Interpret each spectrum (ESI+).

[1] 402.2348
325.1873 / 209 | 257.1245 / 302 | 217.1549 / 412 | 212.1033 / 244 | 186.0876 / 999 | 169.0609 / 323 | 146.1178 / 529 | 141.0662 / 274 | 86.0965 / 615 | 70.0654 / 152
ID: Ion C17H32N5O6+, likely [M+H]+ of C17H31N5O6; structure open. Retention time: 139 s.
Peaks: m/z 325.1873 C15H25N4O4+ (loss of C2H7NO2); m/z 257.1245 C10H17N4O4+; m/z 217.1549 C10H21N2O3+; m/z 212.1033 C9H14N3O3+; m/z 186.0876 C7H12N3O3+; m/z 169.0609 C7H9N2O3+; m/z 146.1178 C7H16NO2+; m/z 141.0662 C6H9N2O2+; m/z 86.0965 C5H12N+; m/z 70.0654 C4H8N+

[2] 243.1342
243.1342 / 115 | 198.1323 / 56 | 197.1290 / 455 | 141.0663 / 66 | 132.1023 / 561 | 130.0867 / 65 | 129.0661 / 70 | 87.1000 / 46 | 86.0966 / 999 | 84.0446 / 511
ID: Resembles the [M+H]+ spectrum of Pyroglutamylvaline (CC(C)C(NC(=O)C1CCC(=O)N1)C(=O)O, m/z 229.1183); the precursor differs by +CH2. Formula C11H18N2O4, [M+H]+. Most simply one more CH2 (methylated form or homolog), position undetermined. Retention time: 143 s.
Peaks: m/z 243.1342 precursor; m/z 197.1290 C10H17N2O2+ (loss of CH2O2); m/z 132.1023 C6H14NO2+; m/z 130.0867 C6H12NO2+; m/z 129.0661 C5H9N2O2+; m/z 86.0966 C5H12N+; m/z 84.0446 C4H6NO+

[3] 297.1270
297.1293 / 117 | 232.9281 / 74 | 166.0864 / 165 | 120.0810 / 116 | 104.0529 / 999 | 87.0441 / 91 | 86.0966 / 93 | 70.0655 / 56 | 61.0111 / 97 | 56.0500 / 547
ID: [M+H]+ of H-Met-Phe-OH (C14H20N2O3S); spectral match. CSCCC(N)C(=O)NC(Cc1ccccc1)C(=O)O Isomers are not excluded. Compound class: Carboxylic acids and derivatives. Retention time: 147 s.
Peaks: m/z 297.1293 precursor; m/z 166.0864 C9H12NO2+; m/z 120.0810 C8H10N+ phenylalanine immonium; m/z 104.0529 C4H10NS+; m/z 86.0966 C5H12N+; m/z 70.0655 C4H8N+; m/z 61.0111 C2H5S+; m/z 56.0500 C3H6N+

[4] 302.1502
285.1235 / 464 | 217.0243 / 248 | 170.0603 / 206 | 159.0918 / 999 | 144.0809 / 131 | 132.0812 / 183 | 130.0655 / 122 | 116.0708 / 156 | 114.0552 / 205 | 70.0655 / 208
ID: C16H19N3O3, [M+H]+: trp-pro or an isomer (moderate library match). NC(Cc1c[nH]c2ccccc12)C(=O)N1CCCC1C(=O)O. Class: Organic acids and derivatives / Carboxylic acids and derivatives. Retention time: 149 s.
Peaks: m/z 285.1235 C16H17N2O3+ (loss of NH3); m/z 170.0603 C11H8NO+; m/z 159.0918 C10H11N2+; m/z 144.0809 C10H10N+; m/z 132.0812 C9H10N+

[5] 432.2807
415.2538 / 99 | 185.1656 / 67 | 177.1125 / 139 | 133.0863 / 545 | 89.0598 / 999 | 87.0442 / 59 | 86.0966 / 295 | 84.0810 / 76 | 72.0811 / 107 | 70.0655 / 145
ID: Composition C18H42NO10+; not identified further. Likely class: Organooxygen compounds. Retention time: 151 s.
Peaks: m/z 415.2538 C18H39O10+ (loss of NH3); m/z 177.1125 C8H17O4+; m/z 133.0863 C6H13O3+; m/z 89.0598 C4H9O2+; m/z 87.0442 C4H7O2+

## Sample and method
Species: Homo sapiens
Mass spectrometer: Q Exactive
Study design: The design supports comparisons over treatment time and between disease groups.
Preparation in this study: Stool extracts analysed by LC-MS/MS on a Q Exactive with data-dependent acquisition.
This injection: time: week 2; material: feces; clinical group: ulcerative colitis
Project: Untargeted Metabolomics Samples UCSD
